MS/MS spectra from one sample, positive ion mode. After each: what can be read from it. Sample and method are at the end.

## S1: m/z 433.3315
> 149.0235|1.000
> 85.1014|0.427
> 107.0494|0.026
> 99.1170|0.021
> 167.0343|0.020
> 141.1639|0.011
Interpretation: Composition C27H45O4+; not identified further. Confidence 1.00. It comes off at 380 s.
Assigned peaks: 85.1014 = C6H13+; 149.0235 = C8H5O3+

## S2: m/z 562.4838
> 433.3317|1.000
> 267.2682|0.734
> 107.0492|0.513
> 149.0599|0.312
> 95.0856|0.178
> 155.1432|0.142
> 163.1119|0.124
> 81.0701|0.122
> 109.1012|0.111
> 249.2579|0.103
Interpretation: Composition C35H64NO4+; not identified further. Confidence 1.00. It comes off at 382 s.
Assigned peaks: 81.0701 = C6H9+; 95.0856 = C7H11+; 107.0492 = C7H7O+; 109.1012 = C8H13+; 149.0599 = C9H9O2+; 155.1432 = C10H19O+; 163.1119 = C11H15O+; 249.2579 = C18H33+; 267.2682 = C18H35O+; 433.3317 = C27H45O4+ loss of C8H19N

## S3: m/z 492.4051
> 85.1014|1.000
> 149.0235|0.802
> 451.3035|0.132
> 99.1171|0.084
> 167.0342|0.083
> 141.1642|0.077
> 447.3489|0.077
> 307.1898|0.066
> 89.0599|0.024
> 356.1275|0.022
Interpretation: Ion C30H54NO4+, likely [M+NH4]+ of C30H50O4; structure open. Class: Benzene and substituted derivatives. Confidence 0.94. It comes off at 382 s.
Assigned peaks: 85.1014 = C6H13+; 99.1171 = C7H15+; 141.1642 = C10H21+; 149.0235 = C8H5O3+; 167.0342 = C8H7O4+; 307.1898 = C18H27O4+ loss of C12H27N; 447.3489 = C28H47O4+ loss of C2H7N
Structure candidates for C30H50O4 [M+NH4]+, most likely first: 4% Diundecyl phthalate, CCCCCCCCCCCOC(=O)c1ccccc1C(=O)OCCCCCCCCCCC; 3% bis(9-methyldecyl) benzene-1,4-dicarboxylate, CC(C)CCCCCCCCOC(=O)c1ccc(C(=O)OCCCCCCCCC(C)C)cc1; 3% CCCCCCCCCCCCOC(=O)c1ccc(C(=O)OCCCCCCCCCC)cc1 (in silico); 90% not listed

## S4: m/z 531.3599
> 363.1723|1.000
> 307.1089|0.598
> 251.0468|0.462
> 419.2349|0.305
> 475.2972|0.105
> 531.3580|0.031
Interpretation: Ion C32H52O4P+, likely [M+H]+ of C32H51O4P; structure open. Class: Organic phosphoric acids and derivatives. Confidence 0.97. It comes off at 384 s.
Assigned peaks: 251.0468 = C12H12O4P+; 307.1089 = C16H20O4P+; 363.1723 = C20H28O4P+ loss of C12H24; 419.2349 = C24H36O4P+ loss of C8H16; 475.2972 = C28H44O4P+ loss of C4H8; 531.3580 = C32H52O4P+ precursor
Structure candidates for C32H51O4P [M+H]+, most likely first: 16% CCCCOP(=O)(Oc1ccc(C(C)(C)C)cc1C(C)(C)C)Oc1ccc(C(C)(C)C)cc1C(C)(C)C (in silico); 84% not listed

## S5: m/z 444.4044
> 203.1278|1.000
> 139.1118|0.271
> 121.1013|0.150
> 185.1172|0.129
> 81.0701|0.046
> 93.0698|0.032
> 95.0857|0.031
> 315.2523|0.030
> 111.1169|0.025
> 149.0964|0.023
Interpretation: Composition C26H54NO4+; not identified further. Class: Fatty Acyls. Confidence 1.00. It comes off at 390 s.
Assigned peaks: 81.0701 = C6H9+; 121.1013 = C9H13+; 139.1118 = C9H15O+; 185.1172 = C10H17O3+; 203.1278 = C10H19O4+

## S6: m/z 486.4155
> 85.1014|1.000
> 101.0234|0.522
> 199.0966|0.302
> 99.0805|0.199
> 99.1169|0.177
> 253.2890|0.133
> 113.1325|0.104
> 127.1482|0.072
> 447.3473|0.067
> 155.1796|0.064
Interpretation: Ion C28H56NO5+, likely [M+NH4]+ of C28H52O5; structure open. Confidence 0.98. It comes off at 391 s.
Assigned peaks: 85.1014 = C6H13+; 99.0805 = C6H11O+; 99.1169 = C7H15+; 101.0234 = C4H5O3+; 113.1325 = C8H17+; 127.1482 = C9H19+; 155.1796 = C11H23+; 199.0966 = C10H15O4+; 253.2890 = C18H37+

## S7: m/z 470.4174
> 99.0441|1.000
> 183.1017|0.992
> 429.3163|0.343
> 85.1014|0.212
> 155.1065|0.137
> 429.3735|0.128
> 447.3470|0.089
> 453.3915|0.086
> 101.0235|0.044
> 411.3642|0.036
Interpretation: Unassigned. It comes off at 392 s.

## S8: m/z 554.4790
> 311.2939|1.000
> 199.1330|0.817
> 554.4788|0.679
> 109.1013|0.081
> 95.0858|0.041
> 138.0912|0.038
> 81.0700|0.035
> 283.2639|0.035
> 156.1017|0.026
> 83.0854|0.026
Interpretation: Best ion formula, uncertain: C33H64NO5+. Confidence 0.58. It comes off at 398 s.
Assigned peaks: 95.0858 = C7H11+; 109.1013 = C8H13+; 199.1330 = C11H19O3+; 311.2939 = C20H39O2+; 554.4788 = C33H64NO5+ precursor

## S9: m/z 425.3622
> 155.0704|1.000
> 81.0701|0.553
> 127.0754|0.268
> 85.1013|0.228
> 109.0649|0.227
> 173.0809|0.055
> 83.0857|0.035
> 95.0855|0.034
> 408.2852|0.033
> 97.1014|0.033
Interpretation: Composition C26H49O4+; not identified further. Class: Fatty Acyls. Confidence 1.00. It comes off at 400 s.
Assigned peaks: 81.0701 = C6H9+; 85.1013 = C6H13+; 109.0649 = C7H9O+; 127.0754 = C7H11O2+; 155.0704 = C8H11O3+; 173.0809 = C8H13O4+

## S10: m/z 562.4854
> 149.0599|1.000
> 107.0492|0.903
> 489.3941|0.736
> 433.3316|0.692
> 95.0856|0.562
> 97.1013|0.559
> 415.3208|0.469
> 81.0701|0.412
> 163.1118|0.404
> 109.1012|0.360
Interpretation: Ion C35H64NO4+, likely [M+NH4]+ of C35H60O4; structure open. Confidence 0.99. It comes off at 407 s.
Assigned peaks: 81.0701 = C6H9+; 95.0856 = C7H11+; 97.1013 = C7H13+; 107.0492 = C7H7O+; 109.1012 = C8H13+; 149.0599 = C9H9O2+; 163.1118 = C11H15O+; 433.3316 = C27H45O4+ loss of C8H19N; 489.3941 = C31H53O4+ loss of C4H11N

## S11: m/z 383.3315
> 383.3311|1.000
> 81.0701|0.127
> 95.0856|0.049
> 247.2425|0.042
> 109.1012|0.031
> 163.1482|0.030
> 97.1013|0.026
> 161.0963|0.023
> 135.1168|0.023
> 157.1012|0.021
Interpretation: Ion C27H43O+, likely [M+H]+ of C27H42O; structure open. Class: Steroids and steroid derivatives. Confidence 0.75. It comes off at 407 s.
Assigned peaks: 81.0701 = C6H9+; 95.0856 = C7H11+; 97.1013 = C7H13+; 109.1012 = C8H13+; 135.1168 = C10H15+; 157.1012 = C12H13+; 161.0963 = C11H13O+; 163.1482 = C12H19+; 247.2425 = C18H31+ loss of C9H12O; 383.3311 = C27H43O+ precursor
Structure candidates, most likely first: 51% 3,5-cholestadien-7-one, CC(C)CCCC(C)C1CCC2C3C(=O)C=C4C=CCCC4(C)C3CCC12C as [M+H]+; 13% CC(C)CCCC(C)C1CCC2C3=CC=C4CC(=O)CCC4(C)C3CCC21C as [M+H]+; 4% 7-Oxocholesterol, CC(C)CCCC(C)C1CCC2C3C(=O)C=C4CC(O)CCC4(C)C3CCC12C as [M+H-H2O]+; 4% CC(C)CCCC(C)C1CCC2C3C(C=O)=C4C=CCCC4(C)C3CCC12C as [M+H]+; 28% not listed

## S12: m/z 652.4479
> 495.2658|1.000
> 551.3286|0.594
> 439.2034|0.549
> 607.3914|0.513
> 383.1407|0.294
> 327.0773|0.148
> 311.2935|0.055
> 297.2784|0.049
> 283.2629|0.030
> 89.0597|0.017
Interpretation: Unassigned. It comes off at 412 s.

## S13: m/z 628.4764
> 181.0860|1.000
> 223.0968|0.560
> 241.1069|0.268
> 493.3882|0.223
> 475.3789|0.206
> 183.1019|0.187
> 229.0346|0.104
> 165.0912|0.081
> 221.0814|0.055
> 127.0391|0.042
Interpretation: Unknown. It comes off at 414 s.

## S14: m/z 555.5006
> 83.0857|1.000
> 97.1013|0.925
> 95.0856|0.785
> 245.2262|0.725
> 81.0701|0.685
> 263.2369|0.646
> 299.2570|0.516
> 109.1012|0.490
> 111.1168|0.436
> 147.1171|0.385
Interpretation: Ion C34H67O5+, likely [M+H]+ of C34H66O5; structure open. Confidence 0.81. It comes off at 422 s.
Assigned peaks: 81.0701 = C6H9+; 83.0857 = C6H11+; 95.0856 = C7H11+; 97.1013 = C7H13+; 109.1012 = C8H13+; 111.1168 = C8H15+; 147.1171 = C11H15+; 245.2262 = C18H29+; 263.2369 = C18H31O+; 299.2570 = C18H35O3+

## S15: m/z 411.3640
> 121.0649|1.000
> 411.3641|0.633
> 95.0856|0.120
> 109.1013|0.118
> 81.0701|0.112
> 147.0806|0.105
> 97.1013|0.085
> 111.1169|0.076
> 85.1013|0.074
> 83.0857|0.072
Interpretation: Composition C29H47O+; not identified further. Confidence 1.00. It comes off at 424 s.
Assigned peaks: 81.0701 = C6H9+; 83.0857 = C6H11+; 85.1013 = C6H13+; 95.0856 = C7H11+; 97.1013 = C7H13+; 109.1013 = C8H13+; 111.1169 = C8H15+; 121.0649 = C8H9O+; 147.0806 = C10H11O+; 411.3641 = C29H47O+ precursor
Structure candidates for C29H46O [M+H]+, most likely first: 40% stigmast-1,4-dien-3-one, CCC(CCC(C)C1CCC2C3CCC4=CC(=O)C=CC4(C)C3CCC12C)C(C)C; 4% 5DFB5B8A-B23B-476A-A16D-E3081D5A7195, CCC(CCC(C)C1CCC2C3CCC4=CC=CC(=O)C4(C)C3CCC12C)C(C)C; 56% not listed

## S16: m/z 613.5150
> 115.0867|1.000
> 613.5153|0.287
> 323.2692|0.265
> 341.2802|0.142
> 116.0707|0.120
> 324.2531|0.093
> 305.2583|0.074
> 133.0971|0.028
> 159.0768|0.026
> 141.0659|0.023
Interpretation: Ion C35H69N2O6+, likely [M+H]+ of C35H68N2O6; structure open. Class: Carboxylic acids and derivatives. Confidence 0.99. It comes off at 431 s.
Assigned peaks: 115.0867 = C5H11N2O+; 116.0707 = C5H10NO2+; 305.2583 = C19H33N2O+; 323.2692 = C19H35N2O2+; 324.2531 = C19H34NO3+; 341.2802 = C19H37N2O3+; 613.5153 = C35H69N2O6+ precursor
Structure candidates for C35H68N2O6 [M+H]+, most likely first: 20% CCCCCCCCCCCCCC(O)CC(=O)OC(CCCCCCCCCCC)CC(=O)NC(CCCN)C(=O)O (in silico); 80% not listed

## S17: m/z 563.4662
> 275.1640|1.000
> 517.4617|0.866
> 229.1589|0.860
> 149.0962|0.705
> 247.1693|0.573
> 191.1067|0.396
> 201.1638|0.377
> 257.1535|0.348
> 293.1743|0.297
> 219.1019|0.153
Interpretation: Composition C35H63O5+; not identified further. Confidence 0.93. It comes off at 431 s.
Assigned peaks: 149.0962 = C10H13O+; 191.1067 = C12H15O2+; 201.1638 = C15H21+; 219.1019 = C13H15O3+; 229.1589 = C16H21O+; 247.1693 = C16H23O2+; 257.1535 = C17H21O2+; 275.1640 = C17H23O3+; 293.1743 = C17H25O4+; 517.4617 = C34H61O3+ loss of CH2O2

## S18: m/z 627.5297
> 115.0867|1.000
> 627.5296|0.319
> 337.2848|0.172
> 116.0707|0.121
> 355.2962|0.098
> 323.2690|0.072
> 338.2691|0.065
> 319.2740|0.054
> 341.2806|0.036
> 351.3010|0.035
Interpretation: Ion C36H71N2O6+, likely [M+H]+ of C36H70N2O6; structure open. Class: Carboxylic acids and derivatives. Confidence 0.99. It comes off at 435 s.
Assigned peaks: 115.0867 = C5H11N2O+; 116.0707 = C5H10NO2+; 319.2740 = C20H35N2O+; 323.2690 = C19H35N2O2+; 337.2848 = C20H37N2O2+; 338.2691 = C20H36NO3+; 355.2962 = C20H39N2O3+; 627.5296 = C36H71N2O6+ precursor

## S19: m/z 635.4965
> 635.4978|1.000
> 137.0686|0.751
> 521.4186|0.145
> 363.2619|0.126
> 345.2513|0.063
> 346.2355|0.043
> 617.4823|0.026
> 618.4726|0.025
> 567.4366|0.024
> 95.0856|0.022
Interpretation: Ion C35H68N2NaO6+, likely [M+Na]+ of C35H68N2O6; structure open. Class: Carboxylic acids and derivatives. Another ion of the same compound would help confirm this. Confidence 0.92. It comes off at 435 s.
Assigned peaks: 137.0686 = C5H10N2NaO+; 345.2513 = C19H34N2NaO2+; 346.2355 = C19H33NNaO3+; 363.2619 = C19H36N2NaO3+; 635.4978 = C35H68N2NaO6+ precursor

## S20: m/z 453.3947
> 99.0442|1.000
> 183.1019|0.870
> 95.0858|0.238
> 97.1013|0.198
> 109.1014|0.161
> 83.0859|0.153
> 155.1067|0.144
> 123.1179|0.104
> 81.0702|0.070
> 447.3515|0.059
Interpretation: Best ion formula, uncertain: C28H53O4+. Confidence 0.70. It comes off at 440 s.
Assigned peaks: 81.0702 = C6H9+; 83.0859 = C6H11+; 95.0858 = C7H11+; 97.1013 = C7H13+; 99.0442 = C5H7O2+; 109.1014 = C8H13+; 123.1179 = C9H15+; 155.1067 = C9H15O2+; 183.1019 = C10H15O3+

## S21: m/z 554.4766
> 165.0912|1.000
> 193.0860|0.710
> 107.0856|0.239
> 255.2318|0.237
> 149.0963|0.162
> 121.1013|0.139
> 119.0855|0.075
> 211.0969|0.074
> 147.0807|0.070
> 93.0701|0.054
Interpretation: Ion C33H64NO5+, likely [M+NH4]+ of C33H60O5; structure open. Confidence 0.94. It comes off at 442 s.
Assigned peaks: 93.0701 = C7H9+; 107.0856 = C8H11+; 119.0855 = C9H11+; 121.1013 = C9H13+; 147.0807 = C10H11O+; 149.0963 = C10H13O+; 165.0912 = C10H13O2+; 193.0860 = C11H13O3+; 211.0969 = C11H15O4+; 255.2318 = C16H31O2+

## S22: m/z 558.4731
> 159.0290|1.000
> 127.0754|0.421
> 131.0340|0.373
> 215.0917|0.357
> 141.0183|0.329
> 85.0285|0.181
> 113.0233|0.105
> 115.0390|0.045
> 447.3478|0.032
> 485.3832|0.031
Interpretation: Ion C32H64NO6+, likely [M+NH4]+ of C32H60O6; structure open. Class: Fatty Acyls. Confidence 0.99. It comes off at 444 s.
Assigned peaks: 85.0285 = C4H5O2+; 113.0233 = C5H5O3+; 115.0390 = C5H7O3+; 127.0754 = C7H11O2+; 131.0340 = C5H7O4+; 141.0183 = C6H5O4+; 159.0290 = C6H7O5+; 215.0917 = C10H15O5+

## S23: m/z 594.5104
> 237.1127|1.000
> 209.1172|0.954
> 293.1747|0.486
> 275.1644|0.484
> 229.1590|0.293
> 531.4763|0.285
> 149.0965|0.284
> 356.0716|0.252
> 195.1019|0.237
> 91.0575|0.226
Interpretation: Ion C36H68NO5+, likely [M+NH4]+ of C36H64O5; structure open. Confidence 0.94. It comes off at 453 s.
Assigned peaks: 149.0965 = C10H13O+; 195.1019 = C11H15O3+; 209.1172 = C12H17O3+; 229.1590 = C16H21O+; 237.1127 = C13H17O4+; 275.1644 = C17H23O3+; 293.1747 = C17H25O4+; 531.4763 = C35H63O3+ loss of CH5NO2

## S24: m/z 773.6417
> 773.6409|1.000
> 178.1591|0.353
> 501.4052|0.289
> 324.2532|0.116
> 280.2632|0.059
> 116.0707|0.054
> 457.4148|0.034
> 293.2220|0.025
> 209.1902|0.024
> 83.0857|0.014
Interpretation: No confident match or formula. It comes off at 457 s.

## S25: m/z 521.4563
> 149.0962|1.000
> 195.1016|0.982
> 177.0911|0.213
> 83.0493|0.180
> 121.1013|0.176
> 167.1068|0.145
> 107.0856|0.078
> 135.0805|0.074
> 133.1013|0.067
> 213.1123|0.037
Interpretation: Best ion formula, uncertain: C33H61O4+. Confidence 0.65. It comes off at 459 s.
Assigned peaks: 83.0493 = C5H7O+; 107.0856 = C8H11+; 121.1013 = C9H13+; 133.1013 = C10H13+; 135.0805 = C9H11O+; 149.0962 = C10H13O+; 167.1068 = C10H15O2+; 177.0911 = C11H13O2+; 195.1016 = C11H15O3+

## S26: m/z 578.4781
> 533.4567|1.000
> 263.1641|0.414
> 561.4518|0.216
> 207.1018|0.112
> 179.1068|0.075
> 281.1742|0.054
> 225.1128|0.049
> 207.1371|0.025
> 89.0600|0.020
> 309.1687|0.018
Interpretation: Ion C35H64NO5+, likely [M+NH4]+ of C35H60O5; structure open. Confidence 0.81. It comes off at 460 s.
Assigned peaks: 179.1068 = C11H15O2+; 207.1018 = C12H15O3+; 225.1128 = C12H17O4+; 263.1641 = C16H23O3+; 281.1742 = C16H25O4+; 533.4567 = C34H61O4+ loss of CH3NO; 561.4518 = C35H61O5+ loss of NH3

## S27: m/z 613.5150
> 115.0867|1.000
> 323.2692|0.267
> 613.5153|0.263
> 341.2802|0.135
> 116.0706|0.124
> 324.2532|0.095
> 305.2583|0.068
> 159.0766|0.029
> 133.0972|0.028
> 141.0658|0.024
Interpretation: Ion C35H69N2O6+, likely [M+H]+ of C35H68N2O6; structure open. Class: Carboxylic acids and derivatives. Confidence 0.99. It comes off at 460 s.
Assigned peaks: 115.0867 = C5H11N2O+; 116.0706 = C5H10NO2+; 305.2583 = C19H33N2O+; 323.2692 = C19H35N2O2+; 324.2532 = C19H34NO3+; 341.2802 = C19H37N2O3+; 613.5153 = C35H69N2O6+ precursor
Structure candidates for C35H68N2O6 [M+H]+, most likely first: 20% CCCCCCCCCCCCCC(O)CC(=O)OC(CCCCCCCCCCC)CC(=O)NC(CCCN)C(=O)O (in silico); 80% not listed

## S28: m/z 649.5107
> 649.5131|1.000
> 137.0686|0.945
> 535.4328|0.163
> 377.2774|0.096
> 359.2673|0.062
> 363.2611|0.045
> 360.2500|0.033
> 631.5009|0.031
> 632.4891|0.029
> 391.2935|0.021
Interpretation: Ion C36H70N2NaO6+, likely [M+Na]+ of C36H70N2O6; structure open. Class: Carboxylic acids and derivatives. Another ion of the same compound would help confirm this. Confidence 0.90. It comes off at 462 s.
Assigned peaks: 137.0686 = C5H10N2NaO+; 359.2673 = C20H36N2NaO2+; 363.2611 = C19H36N2NaO3+; 377.2774 = C20H38N2NaO3+; 535.4328 = C31H60NaO5+ loss of C5H10N2O; 649.5131 = C36H70N2NaO6+ precursor

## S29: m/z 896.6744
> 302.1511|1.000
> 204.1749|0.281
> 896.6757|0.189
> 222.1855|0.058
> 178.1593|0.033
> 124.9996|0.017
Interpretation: Unknown. It comes off at 462 s.

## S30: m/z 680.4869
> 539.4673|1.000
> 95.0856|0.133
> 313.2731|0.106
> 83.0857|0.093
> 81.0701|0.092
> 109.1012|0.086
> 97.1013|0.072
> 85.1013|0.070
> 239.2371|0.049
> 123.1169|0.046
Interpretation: Composition C35H71NO9P+; not identified further. Class: Glycerophospholipids. Confidence 0.99. It comes off at 463 s.
Assigned peaks: 81.0701 = C6H9+; 83.0857 = C6H11+; 85.1013 = C6H13+; 95.0856 = C7H11+; 97.1013 = C7H13+; 109.1012 = C8H13+; 123.1169 = C9H15+; 239.2371 = C16H31O+; 313.2731 = C19H37O3+; 539.4673 = C33H63O5+ loss of C2H8NO4P

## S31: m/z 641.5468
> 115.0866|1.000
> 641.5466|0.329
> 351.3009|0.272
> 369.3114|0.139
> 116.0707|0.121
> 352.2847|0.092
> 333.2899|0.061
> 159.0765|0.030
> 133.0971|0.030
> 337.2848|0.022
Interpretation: Ion C37H73N2O6+, likely [M+H]+ of C37H72N2O6; structure open. Class: Carboxylic acids and derivatives. Confidence 0.96. It comes off at 463 s.
Assigned peaks: 115.0866 = C5H11N2O+; 116.0707 = C5H10NO2+; 333.2899 = C21H37N2O+; 351.3009 = C21H39N2O2+; 352.2847 = C21H38NO3+; 369.3114 = C21H41N2O3+; 641.5466 = C37H73N2O6+ precursor
Structure candidates for C37H72N2O6 [M+H]+, most likely first: 12% CCCCCCCCCCCCCC(O)CC(=O)OC(CCCCCCCCCCCCC)CC(=O)NC(CCCN)C(=O)O (in silico); 5% CC(C)CCCCCCCCCCC(O)CC(=O)OC(CCCCCCCCCCC(C)C)CC(=O)NC(CCCN)C(=O)O (in silico); 83% not listed

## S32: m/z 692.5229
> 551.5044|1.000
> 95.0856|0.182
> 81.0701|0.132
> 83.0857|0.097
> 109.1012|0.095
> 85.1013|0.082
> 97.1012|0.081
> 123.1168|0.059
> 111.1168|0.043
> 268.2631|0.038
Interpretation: Lipid: PE 32:0 (C37H74NO8P, [M+H]+). Only the total of carbons and double bonds is known. It comes off at 464 s.
Assigned peaks: 81.0701 = C6H9+; 83.0857 = C6H11+; 85.1013 = C6H13+; 95.0856 = C7H11+; 97.1012 = C7H13+; 109.1012 = C8H13+; 111.1168 = C8H15+; 123.1168 = C9H15+; 551.5044 = C35H67O4+ loss of C2H8NO4P

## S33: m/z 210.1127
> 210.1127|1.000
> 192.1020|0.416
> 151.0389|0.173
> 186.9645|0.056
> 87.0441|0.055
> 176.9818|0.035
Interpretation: Composition C11H16NO3+; not identified further. Confidence 1.00. It comes off at 515 s.
Assigned peaks: 87.0441 = C4H7O2+ loss of C7H9NO; 151.0389 = C8H7O3+ loss of C3H9N; 192.1020 = C11H14NO2+ loss of H2O; 210.1127 = C11H16NO3+ precursor

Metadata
Organism: Amycolatopsis
Acquired on: Q-Exactive
Preparation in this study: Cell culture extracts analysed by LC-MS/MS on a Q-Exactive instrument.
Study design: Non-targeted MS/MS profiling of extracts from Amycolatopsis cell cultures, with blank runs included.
Method: Q-Exactive LC-MS/MS
Material: cell culture extract
Project: Amycolatopsis Extracts
Tags: Amycolatopsis, LC-MS/MS, extracts
